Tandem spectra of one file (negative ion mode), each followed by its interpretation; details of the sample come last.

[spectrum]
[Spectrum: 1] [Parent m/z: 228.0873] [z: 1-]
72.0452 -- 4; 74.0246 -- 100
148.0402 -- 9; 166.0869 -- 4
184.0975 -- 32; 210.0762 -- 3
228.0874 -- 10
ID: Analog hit: Suberyl glycine | O=C(O)CCCCCCC(=O)NCC(=O)O | [M-H]- | delta -2.0157 | -H2. Ion C10H14NO5-, neutral C10H15NO5. The scaffold is a hypothesis. Retention 3.3 min. CE 30.
Assigned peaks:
228.0874: precursor
210.0762: C10H12NO4- loss of H2O
184.0975: C9H14NO3- loss of CO2
166.0869: C9H12NO2- loss of CH2O3
74.0246: C2H4NO2- loss of C8H10O3
72.0452: C3H6NO- loss of C7H8O4

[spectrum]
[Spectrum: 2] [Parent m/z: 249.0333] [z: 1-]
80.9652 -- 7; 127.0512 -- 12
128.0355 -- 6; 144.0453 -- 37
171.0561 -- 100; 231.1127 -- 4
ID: Ion formula probably C11H9N2O3S-. Retention 3.3 min. CE 30.
Assigned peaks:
171.0561: C10H7N2O- loss of CH2O2S
144.0453: C9H6NO- loss of C2H3NO2S
128.0355: C5H6NO3- loss of C6H3NS
80.9652: HO3S- loss of C11H8N2

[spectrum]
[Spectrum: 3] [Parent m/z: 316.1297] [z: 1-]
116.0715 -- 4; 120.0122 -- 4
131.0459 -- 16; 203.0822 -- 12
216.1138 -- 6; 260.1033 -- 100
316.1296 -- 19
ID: Best formula C16H19N3O4 as [M-H]-; not identified further. Retention 3.3 min. CE 30.
Assigned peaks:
316.1296: precursor
260.1033: C13H14N3O3- loss of C3H4O
216.1138: C12H14N3O- loss of C4H4O3
203.0822: C11H11N2O2- loss of C5H7NO2
131.0459: C4H7N2O3- loss of C12H11NO

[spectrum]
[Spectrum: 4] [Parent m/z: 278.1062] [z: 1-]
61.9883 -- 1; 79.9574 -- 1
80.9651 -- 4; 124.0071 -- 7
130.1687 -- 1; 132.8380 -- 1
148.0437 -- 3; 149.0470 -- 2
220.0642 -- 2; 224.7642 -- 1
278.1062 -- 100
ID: Ion formula C11H20NO5S-; adduct and structure open. Class: Fatty Acyls. Retention 3.3 min. CE 30.
Assigned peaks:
278.1062: precursor
220.0642: C8H14NO4S- loss of C3H6O
149.0470: C8H7NO2-•
148.0437: C5H10NO2S- loss of C6H10O3
124.0071: C2H6NO3S- loss of C9H14O2
80.9651: HO3S- loss of C11H19NO2

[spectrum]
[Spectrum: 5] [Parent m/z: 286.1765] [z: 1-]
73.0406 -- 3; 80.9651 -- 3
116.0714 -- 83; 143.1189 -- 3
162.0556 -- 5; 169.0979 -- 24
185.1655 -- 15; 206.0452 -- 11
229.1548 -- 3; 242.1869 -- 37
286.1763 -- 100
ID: Ion formula C13H24N3O4-; adduct and structure open. Class: Polypeptides. Retention 3.3 min. CE 30.
Assigned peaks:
286.1763: precursor
242.1869: C12H24N3O2- loss of CO2
185.1655: C10H21N2O- loss of C3H3NO3
169.0979: C8H13N2O2- loss of C5H11NO2
116.0714: C5H10NO2- loss of C8H14N2O2

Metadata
Sample origin: Mus musculus
MS platform: Thermo Orbitrap Exploris 120
Preparation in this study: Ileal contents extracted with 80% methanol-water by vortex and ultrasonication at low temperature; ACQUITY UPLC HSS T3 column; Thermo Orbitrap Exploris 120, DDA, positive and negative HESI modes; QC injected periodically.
Material: ileal contents
Time: 8 weeks
Dose: 0 mg/kg
Strain: C57BL/6J
Treatment: saline control (gavage)
Extract: 80% methanol-water
Title: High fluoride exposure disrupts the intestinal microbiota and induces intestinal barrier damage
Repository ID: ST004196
